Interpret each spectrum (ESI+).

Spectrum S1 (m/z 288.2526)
288.2529 100 C16H34NO3+ precursor
271.2263 35 C16H31O3+ loss of NH3
253.2146 26 C16H29O2+ loss of H2O + NH3
235.2047 17 C16H27O+ loss of 2 H2O + NH3
217.1942 12 C16H25+ loss of H9NO3
227.1990 8 C14H27O2+ loss of C2H7NO
116.0705 8
106.0855 6
271.1939 4
270.2449 4
95.0863 4 C7H11+ loss of C9H23NO3
88.0786 3
88.1140 3
109.1018 3 C8H13+ loss of C8H21NO3
119.0884 3
135.1150 3 C10H15+ loss of C6H19NO3
147.1176 3 C11H15+ loss of C5H19NO3
271.1754 3
81.0695 3 C6H9+
271.2614 3
271.1284 3
97.1028 3
133.0977 3
225.2196 2 C15H29O+ loss of CH5NO2
187.1019 2
102.1292 2
57.0757 2
85.1032 2
Call: The ion is C16H34NO3+. Estimated probability 1.00. RT = 54 s

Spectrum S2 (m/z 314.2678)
279.2309 100 C18H31O2+ loss of H2O + NH3
297.2406 71 C18H33O3+ loss of NH3
314.2684 60 C18H36NO3+ precursor
261.2206 23 C18H29O+ loss of 2 H2O + NH3
243.2098 16 C18H27+ loss of H9NO3
149.0222 13
91.0563 10
121.1025 9
135.0811 7 C9H11O+ loss of C9H25NO2
153.0901 7 C9H13O2+ loss of C9H23NO
219.2090 7 C16H27+ loss of C2H9NO3
95.0870 6
150.0260 6
92.0571 6
88.1132 6
81.0710 5 C6H9+
93.0723 5
233.2254 5 C17H29+ loss of CH7NO3
149.0958 5 C10H13O+ loss of C8H23NO2
281.0505 5
107.0862 5 C8H11+
297.2032 5
163.1132 5
135.1162 5 C10H15+ loss of C8H21NO3
131.0845 5 C10H11+ loss of C8H25NO3
79.0569 4
59.0631 4
145.1003 4
Call: The ion is C18H36NO3+. Estimated probability 0.92. RT = 158 s

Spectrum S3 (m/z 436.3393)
436.3401 100 C26H46NO4+ precursor
391.2827 45 C24H39O4+ loss of C2H7N
149.0224 39 C8H5O3+
419.3133 9 C26H43O4+ loss of NH3
167.0328 7 C8H7O4+
279.1581 6 C16H23O4+ loss of C10H23N
261.1459 2
71.0873 2
113.1322 2
88.1140 2
401.3309 1
275.1615 1
401.2913 1
57.0731 1
Call: C26H46NO4+; most likely C26H42O4 as [M+NH4]+. No structure assigned. Estimated probability 0.94. RT = 204 s

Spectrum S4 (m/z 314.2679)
279.2311 100 C18H31O2+ loss of H2O + NH3
297.2410 70 C18H33O3+ loss of NH3
314.2702 58 C18H36NO3+ precursor
261.2211 22 C18H29O+ loss of 2 H2O + NH3
243.2103 16 C18H27+ loss of H9NO3
149.0237 12
91.0553 10 C7H7+
121.0998 9 C9H13+ loss of C9H23NO3
219.2099 8 C16H27+ loss of C2H9NO3
135.0803 8 C9H11O+ loss of C9H25NO2
150.0258 7
233.2253 7 C17H29+ loss of CH7NO3
135.1181 6
95.0869 6
81.0721 6
93.0705 5 C7H9+
88.1132 5
153.0914 5 C9H13O2+ loss of C9H23NO
107.0854 5 C8H11+
109.1003 5 C8H13+
92.0583 5
281.0508 5
149.0942 5
279.1937 4
131.0856 4 C10H11+ loss of C8H25NO3
159.1155 4
297.1716 4
67.0559 4
Call: The ion is C18H36NO3+. Estimated probability 0.92. RT = 262 s

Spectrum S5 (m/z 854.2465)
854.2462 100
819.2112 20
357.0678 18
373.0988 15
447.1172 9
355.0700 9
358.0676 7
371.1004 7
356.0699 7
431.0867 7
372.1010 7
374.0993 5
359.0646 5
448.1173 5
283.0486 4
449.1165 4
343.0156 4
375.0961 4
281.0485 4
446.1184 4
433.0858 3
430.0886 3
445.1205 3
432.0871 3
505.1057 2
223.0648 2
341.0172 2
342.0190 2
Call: Unknown. RT = 367 s

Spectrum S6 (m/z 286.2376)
269.2103 100 C16H29O3+ loss of NH3
251.2003 65 C16H27O2+ loss of H2O + NH3
286.2384 33 C16H32NO3+ precursor
233.1967 14
269.2484 13
155.1421 10 C10H19O+ loss of C6H13NO2
205.1946 10 C15H25+ loss of CH7NO3
215.1791 8 C16H23+ loss of H9NO3
71.0889 7
131.0853 7 C10H11+ loss of C6H21NO3
223.2026 6
59.0624 5
141.1282 5 C9H17O+ loss of C7H15NO2
67.0575 5
121.1019 5 C9H13+ loss of C7H19NO3
149.0942 5
199.1491 5
88.1119 5 C5H14N+ loss of C11H18O3
233.2276 5
135.0830 4
163.1585 4
269.1710 4
137.0920 4
233.1880 4
119.0853 3
91.0583 3
145.1033 3
233.1817 3
Call: Ion formula probably C16H32NO3+. Estimated probability 0.80. RT = 382 s

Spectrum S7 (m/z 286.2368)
269.2097 100 C16H29O3+ loss of NH3
251.2003 69 C16H27O2+ loss of H2O + NH3
286.2381 33 C16H32NO3+ precursor
233.1893 13 C16H25O+ loss of 2 H2O + NH3
215.1781 10 C16H23+ loss of H9NO3
141.1262 7 C9H17O+ loss of C7H15NO2
155.1435 7 C10H19O+ loss of C6H13NO2
205.1962 6 C15H25+ loss of CH7NO3
269.1682 6
223.2024 6
88.1133 5
121.1035 5
81.0714 5
191.1794 4 C14H23+ loss of C2H9NO3
135.0790 4 C9H11O+ loss of C7H21NO2
71.0863 4
95.0871 4
233.2264 4
137.1318 3
149.1310 3
93.0714 3
57.0724 3
79.0565 3
131.0862 3
135.1177 3
119.0865 3
159.1236 3
251.1656 3
Call: Ion formula probably C16H32NO3+. Estimated probability 0.80. RT = 401 s

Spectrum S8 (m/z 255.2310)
255.2317 100 C16H31O2+ precursor
237.2186 81 C16H29O+ loss of H2O
219.2119 43 C16H27+ loss of 2 H2O
132.1366 25
163.1466 19
135.1180 18
125.0962 16 C8H13O+ loss of C8H18O
153.1248 15
83.0845 13 C6H11+ loss of C10H20O2
121.1016 13 C9H13+ loss of C7H18O2
109.1026 12
119.0845 10 C9H11+ loss of C7H20O2
136.0778 9
213.1667 9
88.1129 8
195.1135 8
97.0993 8
95.0855 7 C7H11+ loss of C9H20O2
93.0725 7
59.0644 7
98.9752 6
139.1074 6
107.0875 6
168.1155 6
69.0704 5 C5H9+ loss of C11H22O2
149.1324 5
55.0554 5 C4H7+
220.0944 5
Call: The ion is C16H31O2+. Estimated probability 1.00. RT = 444 s

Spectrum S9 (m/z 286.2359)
269.2089 100 C16H29O3+ loss of NH3
251.2002 57 C16H27O2+ loss of H2O + NH3
286.2364 36 C16H32NO3+ precursor
233.1886 10 C16H25O+ loss of 2 H2O + NH3
269.2453 9
88.1143 8
223.2057 7 C15H27O+ loss of CH5NO2
141.1257 7 C9H17O+ loss of C7H15NO2
59.0635 6
135.1157 5 C10H15+ loss of C6H17NO3
155.1413 5 C10H19O+ loss of C6H13NO2
251.2374 5
251.1628 4
121.1032 4
205.1936 4
215.1850 3
135.0807 3
133.1005 3
233.1528 3
233.2278 3
81.0716 3
109.1023 3
93.0708 3
145.0970 3
153.1255 3
251.9700 2
97.0652 2
233.1162 2
Call: Ion formula probably C16H32NO3+. Estimated probability 0.80. RT = 449 s

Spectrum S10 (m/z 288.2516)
271.2261 100 C16H31O3+ loss of NH3
253.2166 82 C16H29O2+ loss of H2O + NH3
235.2046 56 C16H27O+ loss of 2 H2O + NH3
288.2505 47 C16H34NO3+ precursor
217.1960 39 C16H25+ loss of H9NO3
133.0993 13
147.1165 10 C11H15+ loss of C5H19NO3
271.1251 10
271.1563 10
88.1131 10
253.1422 9
161.1312 8
229.2145 8 C14H29O2+ loss of C2H5NO
271.1917 8
95.0873 8
271.2723 7
271.2570 7
225.2218 7 C15H29O+ loss of CH5NO2
102.1295 7
193.1913 7
109.1010 6 C8H13+ loss of C8H21NO3
97.1024 6
69.0736 6
119.0855 6 C9H11+ loss of C7H23NO3
123.1170 6 C9H15+ loss of C7H19NO3
207.2127 6
179.1439 6
83.0868 6
Call: C16H34NO3+; most likely C16H30O3 as [M+NH4]+. No structure assigned. Estimated probability 0.96. RT = 468 s

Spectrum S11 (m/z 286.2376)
269.2106 100 C16H29O3+ loss of NH3
251.1999 67 C16H27O2+ loss of H2O + NH3
286.2401 47 C16H32NO3+ precursor
233.1901 14 C16H25O+ loss of 2 H2O + NH3
269.2444 13
223.2028 10
215.1769 9 C16H23+ loss of H9NO3
88.1122 7 C5H14N+ loss of C11H18O3
59.0630 7
141.1264 6 C9H17O+ loss of C7H15NO2
233.2227 5
155.1426 5 C10H19O+ loss of C6H13NO2
81.0703 5 C6H9+
135.1165 5 C10H15+ loss of C6H17NO3
121.1007 5 C9H13+ loss of C7H19NO3
107.0842 4 C8H11+ loss of C8H21NO3
269.1365 4
135.0800 4 C9H11O+ loss of C7H21NO2
149.1313 4
269.1745 4
251.1639 3
57.0728 3
95.0866 3
163.1122 3
71.0872 3
169.1553 3
159.1161 3
85.1020 2
Call: Ion formula probably C16H32NO3+. Estimated probability 0.80. RT = 470 s

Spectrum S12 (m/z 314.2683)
279.2305 100 C18H31O2+ loss of H2O + NH3
297.2423 59 C18H33O3+ loss of NH3
314.2698 41 C18H36NO3+ precursor
261.2229 22
243.2114 17 C18H27+ loss of H9NO3
149.0233 14
91.0557 12
88.1132 10
95.0854 9 C7H11+
121.1029 9
135.0787 8 C9H11O+ loss of C9H25NO2
150.0271 8
93.0704 7 C7H9+
233.2237 7 C17H29+ loss of CH7NO3
149.0958 6 C10H13O+ loss of C8H23NO2
206.0851 6
251.2370 6 C17H31O+ loss of CH5NO2
81.0703 6 C6H9+
297.2013 6
153.0903 6 C9H13O2+ loss of C9H23NO
145.1020 6 C11H13+ loss of C7H23NO3
135.1138 6
281.0470 6
173.1311 6
131.0865 5 C10H11+ loss of C8H25NO3
92.0579 5
161.1275 5
159.1162 5 C12H15+ loss of C6H21NO3
Call: C18H36NO3+; most likely C18H32O3 as [M+NH4]+. No structure assigned. Estimated probability 0.84. RT = 471 s

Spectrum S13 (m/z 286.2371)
269.2110 100 C16H29O3+ loss of NH3
251.1998 66 C16H27O2+ loss of H2O + NH3
286.2388 37 C16H32NO3+ precursor
233.1906 13 C16H25O+ loss of 2 H2O + NH3
269.2484 8
215.1792 8 C16H23+ loss of H9NO3
141.1257 7 C9H17O+ loss of C7H15NO2
223.2050 7 C15H27O+ loss of CH5NO2
88.1125 7 C5H14N+ loss of C11H18O3
205.1945 6 C15H25+ loss of CH7NO3
59.0638 5
155.1432 4 C10H19O+ loss of C6H13NO2
95.0857 4
81.0704 4
251.2383 4
121.1010 4
191.1786 3
135.1157 3
233.1475 3
169.1579 3
233.2257 3
149.1305 3
93.0697 2
79.0567 2
67.0548 2
107.0850 2
71.0881 2
269.1750 2
Call: Ion formula probably C16H32NO3+. Estimated probability 0.80. RT = 483 s

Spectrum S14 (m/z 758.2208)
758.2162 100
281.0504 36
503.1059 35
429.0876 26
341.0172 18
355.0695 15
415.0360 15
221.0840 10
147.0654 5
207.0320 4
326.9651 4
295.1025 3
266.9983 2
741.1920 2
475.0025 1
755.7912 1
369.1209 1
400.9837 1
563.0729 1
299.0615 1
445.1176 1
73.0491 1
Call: Not annotated. RT = 509 s

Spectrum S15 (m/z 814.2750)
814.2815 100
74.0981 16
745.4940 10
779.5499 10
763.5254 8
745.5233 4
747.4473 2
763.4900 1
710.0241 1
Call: No annotation. RT = 512 s

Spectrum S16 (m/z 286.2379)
269.2098 100 C16H29O3+ loss of NH3
251.1999 63 C16H27O2+ loss of H2O + NH3
286.2369 40 C16H32NO3+ precursor
233.1895 13 C16H25O+ loss of 2 H2O + NH3
269.2464 11
88.1132 9
215.1770 7 C16H23+ loss of H9NO3
223.2046 7 C15H27O+ loss of CH5NO2
141.1281 5 C9H17O+ loss of C7H15NO2
155.1407 5
205.1953 5 C15H25+ loss of CH7NO3
121.1024 4
135.1161 4 C10H15+ loss of C6H17NO3
251.9673 4
95.0874 4
269.1736 4
233.2253 3
81.0706 3
57.0732 3
251.2363 3
135.0804 3
269.1345 3
71.0872 3
149.1305 3
107.0867 3
137.1342 3
93.0718 2
191.1771 2
Call: Ion formula probably C16H32NO3+. Estimated probability 0.80. RT = 568 s

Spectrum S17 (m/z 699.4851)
699.4899 100 C37H73NaO8P+ precursor
601.5153 22 C37H70NaO4+ loss of H3PO4
579.5338 16 C35H72NaO4+ loss of C2HO4P
120.9666 1
Call: C37H73NaO8P+; most likely C37H73O8P as [M+Na]+. No structure assigned. Likely class: Glycerophospholipids. Estimated probability 0.99. RT = 670 s

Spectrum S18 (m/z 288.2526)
271.2255 100 C16H31O3+ loss of NH3
253.2149 98 C16H29O2+ loss of H2O + NH3
235.2049 58 C16H27O+ loss of 2 H2O + NH3
217.1942 45 C16H25+ loss of H9NO3
288.2511 41 C16H34NO3+ precursor
88.1125 15
271.1887 12
95.0866 10 C7H11+ loss of C9H23NO3
133.1001 9 C10H13+ loss of C6H21NO3
119.0847 8 C9H11+ loss of C7H23NO3
81.0710 8
161.1316 8
271.2605 8
147.1169 8 C11H15+ loss of C5H19NO3
225.2191 8 C15H29O+ loss of CH5NO2
253.1787 7
102.1279 7
69.0717 7
109.1012 6 C8H13+ loss of C8H21NO3
135.1165 6 C10H15+ loss of C6H19NO3
253.1427 6
271.1546 6
193.1948 5 C14H25+ loss of C2H9NO3
121.1024 5
67.0569 5
97.1018 5 C7H13+ loss of C9H21NO3
271.1229 5
207.2103 5 C15H27+ loss of CH7NO3
Call: The ion is C16H34NO3+. Estimated probability 1.00. RT = 777 s

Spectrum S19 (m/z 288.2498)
271.2260 100 C16H31O3+ loss of NH3
253.2151 99 C16H29O2+ loss of H2O + NH3
235.2042 58 C16H27O+ loss of 2 H2O + NH3
288.2517 43 C16H34NO3+ precursor
217.1944 41 C16H25+ loss of H9NO3
88.1135 14
95.0864 11 C7H11+ loss of C9H23NO3
271.1920 9
119.0861 9 C9H11+ loss of C7H23NO3
133.1012 9 C10H13+ loss of C6H21NO3
271.1490 8
225.2194 8 C15H29O+ loss of CH5NO2
102.1273 8
81.0719 8
161.1326 8
271.2631 8
253.1797 7
69.0727 7
147.1162 6 C11H15+ loss of C5H19NO3
109.1008 6 C8H13+ loss of C8H21NO3
83.0871 5
121.1009 5 C9H13+ loss of C7H21NO3
253.1427 5
123.1163 5 C9H15+ loss of C7H19NO3
165.1253 5
193.1941 5 C14H25+ loss of C2H9NO3
97.1020 5 C7H13+ loss of C9H21NO3
137.0958 5 C9H13O+ loss of C7H21NO2
Call: C16H34NO3+; most likely C16H30O3 as [M+NH4]+. No structure assigned. Estimated probability 0.97. RT = 866 s

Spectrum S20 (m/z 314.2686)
279.2302 100 C18H31O2+ loss of H2O + NH3
297.2411 67 C18H33O3+ loss of NH3
314.2707 47 C18H36NO3+ precursor
261.2186 17 C18H29O+ loss of 2 H2O + NH3
243.2101 15 C18H27+ loss of H9NO3
88.1134 10
149.0237 10
219.2117 9 C16H27+ loss of C2H9NO3
95.0866 9 C7H11+
233.2271 8 C17H29+ loss of CH7NO3
91.0546 8 C7H7+
121.1009 8 C9H13+ loss of C9H23NO3
149.0927 7
279.1919 7
81.0728 7
135.0809 6 C9H11O+ loss of C9H25NO2
131.0855 6 C10H11+ loss of C8H25NO3
135.1169 6 C10H15+ loss of C8H21NO3
173.1342 5
297.2065 5
150.0271 5
153.0881 5
107.0855 5 C8H11+
109.1019 5 C8H13+
92.0590 5
137.1311 4 C10H17+ loss of C8H19NO3
149.1313 4 C11H17+ loss of C7H19NO3
59.0632 4
Call: C18H36NO3+; most likely C18H32O3 as [M+NH4]+. No structure assigned. Estimated probability 0.84. RT = 1072 s

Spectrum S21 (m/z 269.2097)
269.2084 100 C16H29O3+ precursor
251.1982 63 C16H27O2+ loss of H2O
252.1628 21
164.9210 20
109.1003 11 C8H13+ loss of C8H16O3
233.1866 10
186.9937 7
168.0740 7
153.1182 6
252.1909 6
252.2351 6
233.1956 6
227.1020 6
81.0677 6
95.0864 6 C7H11+ loss of C9H18O3
205.2002 5
97.0621 5
93.0701 5 C7H9+ loss of C9H20O3
159.1200 5
77.0435 4
126.0983 4
121.0998 4 C9H13+ loss of C7H16O3
119.0829 4
252.1432 4
192.1350 4
191.1756 4
177.1163 3
167.0819 3
Call: The ion is C16H29O3+. Estimated probability 0.93. RT = 1073 s

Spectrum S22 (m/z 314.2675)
279.2311 100 C18H31O2+ loss of H2O + NH3
297.2408 70 C18H33O3+ loss of NH3
314.2689 46 C18H36NO3+ precursor
261.2218 24 C18H29O+ loss of 2 H2O + NH3
243.2098 19 C18H27+ loss of H9NO3
91.0553 9 C7H7+
121.1001 9 C9H13+ loss of C9H23NO3
149.0227 8
149.0961 8 C10H13O+ loss of C8H23NO2
95.0867 7
153.0927 7
150.0255 7
233.2262 6 C17H29+ loss of CH7NO3
107.0866 6 C8H11+
281.0509 6
297.2039 6
88.1143 6
135.1169 6 C10H15+ loss of C8H21NO3
219.2090 5 C16H27+ loss of C2H9NO3
81.0716 5
93.0714 5
131.0865 5 C10H11+ loss of C8H25NO3
67.0574 5
297.1681 4
119.0860 4 C9H11+ loss of C9H25NO3
167.1095 4
135.0805 4 C9H11O+ loss of C9H25NO2
159.1173 4
Call: The ion is C18H36NO3+. Estimated probability 0.92. RT = 1090 s

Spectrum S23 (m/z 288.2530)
271.2255 100 C16H31O3+ loss of NH3
253.2162 81 C16H29O2+ loss of H2O + NH3
235.2046 59 C16H27O+ loss of 2 H2O + NH3
288.2501 55 C16H34NO3+ precursor
217.1948 45 C16H25+ loss of H9NO3
253.1404 11
133.1004 11 C10H13+ loss of C6H21NO3
271.1888 11
121.1011 10 C9H13+ loss of C7H21NO3
161.1341 10
88.1138 10
193.1915 9
69.0698 9 C5H9+
95.0866 8 C7H11+ loss of C9H23NO3
109.1008 8 C8H13+ loss of C8H21NO3
246.1603 8
123.1172 8 C9H15+ loss of C7H19NO3
271.2569 7
81.0730 7
135.1200 7
179.1440 7
187.0279 7
151.1487 6 C11H19+ loss of C5H15NO3
228.0879 6
137.0981 6
204.1420 6
93.0731 6
91.0507 6
Call: C16H34NO3+; most likely C16H30O3 as [M+NH4]+. No structure assigned. Estimated probability 0.95. RT = 1098 s

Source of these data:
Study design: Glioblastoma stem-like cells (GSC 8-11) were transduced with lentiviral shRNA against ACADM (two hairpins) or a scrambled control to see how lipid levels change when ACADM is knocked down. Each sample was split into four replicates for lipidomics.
Run type: standard
Material: standard lipid mix
Project: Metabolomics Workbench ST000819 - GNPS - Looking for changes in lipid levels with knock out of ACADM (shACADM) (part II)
